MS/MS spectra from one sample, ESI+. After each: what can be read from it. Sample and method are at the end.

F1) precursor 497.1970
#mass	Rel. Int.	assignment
69.033	17
70.065	19
81.033	21
84.044	200	C4H6NO+
96.044	135
97.028	29
98.060	61	C5H8NO+
99.044	11
109.029	29
126.055	374	C6H8NO2+
127.039	14
138.055	999	C7H8NO2+
144.065	168	C6H10NO3+
168.065	203	C8H10NO3+
186.076	195	C8H12NO4+
204.086	538	C8H14NO5+ HexNAc oxonium
222.097	64
276.107	80	C11H18NO7+ (*C1C(CO)OC(O)C(NC(C)=O)C1OC(C)C(=O)O)
ID: [M+H]+, C19H32N2O13, CC(=O)NC1C(OC2C(CO)OC(O)C(NC(C)=O)C2OC(C)C(=O)O)OC(CO)C(O)C1O, (NAG)(NAM)-None [level 2]. Belongs to Organic oxygen compounds / Organooxygen compounds. tR 1.1 min.

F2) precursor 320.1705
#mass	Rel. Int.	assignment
70.065	70	C4H8N+
72.081	101	C4H10N+
74.060	80	C3H8NO+
84.044	129	C4H6NO+
85.039	74	C3H5N2O+
86.096	96	C5H12N+
98.060	272	C5H8NO+
102.055	71	C4H8NO2+
107.049	132	C7H7O+
130.050	45	C5H8NO3+
132.102	37	C6H14NO2+
134.060	50	C8H8NO+
136.076	121	C8H10NO+
146.060	37	C9H8NO+
148.060	65
155.081	54	C7H11N2O2+
188.107	54	C12H14NO+
216.102	108	C13H14NO2+
233.128	263	C13H17N2O2+
261.123	653	C14H17N2O3+
303.145	89	C15H19N4O3+
320.171	999	C15H22N5O3+ precursor
ID: C15H22N5O3+; most likely C15H21N5O3 as [M+H]+. No structure assigned. Estimated probability 0.96. tR 1.1 min.
Structure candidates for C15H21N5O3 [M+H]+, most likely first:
N=C(N)NCCCC1NC(=O)C(Cc2ccc(O)cc2)NC1=O, p=0.50
other, p=0.50

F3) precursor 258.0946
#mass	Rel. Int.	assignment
70.065	999	C4H8N+
72.081	97	C4H10N+
84.044	74	C4H6NO+
84.081	163	C5H10N+
86.096	162	C5H12N+
95.060	112
104.107	351	C5H14NO+
115.087	121
116.071	799	C5H10NO2+
120.056	66
122.072	79
125.071	67
129.102	62
141.102	61
143.082	79
144.065	61	C6H10NO3+
161.092	96
166.061	70
185.107	308
195.091	82
212.118	194
258.095	806	C9H17NNaO6+ precursor
ID: Ion formula C9H17NNaO6+; adduct and structure open. Another ion of the same compound would help confirm this. Estimated probability 0.94. tR 1.0 min.

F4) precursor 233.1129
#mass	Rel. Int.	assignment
56.050	75	C3H6N+
70.065	53	C4H8N+
72.081	55	C4H10N+
74.060	55	C3H8NO+
82.065	55	C5H8N+
84.044	516	C4H6NO+
86.096	567	C5H12N+
102.055	41	C4H8NO2+
116.071	469	C5H10NO2+
120.066	58	C4H10NO3+
128.070	48	C6H10NO2+
130.050	311	C5H8NO3+
144.065	36
145.049	72	C6H9O4+
155.081	50	C7H11N2O2+
162.076	999	C6H12NO4+
184.060	32
187.107	100	C8H15N2O3+
201.087	24
215.103	34
215.139	66
233.112	159	C9H17N2O5+ precursor
ID: C9H17N2O5+; most likely C9H16N2O5 as [M+H]+. No structure assigned. Likely class: Carboxylic acids and derivatives. Estimated probability 0.98. tR 1.1 min.

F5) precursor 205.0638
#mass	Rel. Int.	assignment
56.050	96
58.995	65	C2H3S+
60.045	17
68.049	17
74.023	16
74.060	98
75.026	14
76.021	45	C2H6NS+
76.039	28	C2H6NO2+
84.044	21
85.011	661	C4H5S+
86.990	44	C3H3OS+
88.021	14	C3H6NS+
102.037	999	C4H8NS+
102.055	537	C4H8NO2+
104.070	31
112.039	14	C5H6NO2+
116.016	142	C4H6NOS+
144.012	39	C5H6NO2S+
162.022	34	C5H8NO3S+
188.037	117	C7H10NO3S+
205.064	263	C7H13N2O3S+ precursor
ID: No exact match. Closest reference: Cys-gly, NC(CS)C(O)=NCC(=O)O ([M+H]+ 179.0485), shifted by +26.0157 (+C2H2). Ion C7H13N2O3S+, neutral C7H12N2O3S. Treat the relationship as a lead only. tR 1.1 min.

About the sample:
Organism: Mus musculus
Acquired on: Q Exactive
Genotype: Baat knockout
Extract: 70% methanol
Material: cecum
Study: BAAT knockout mouse metabolome
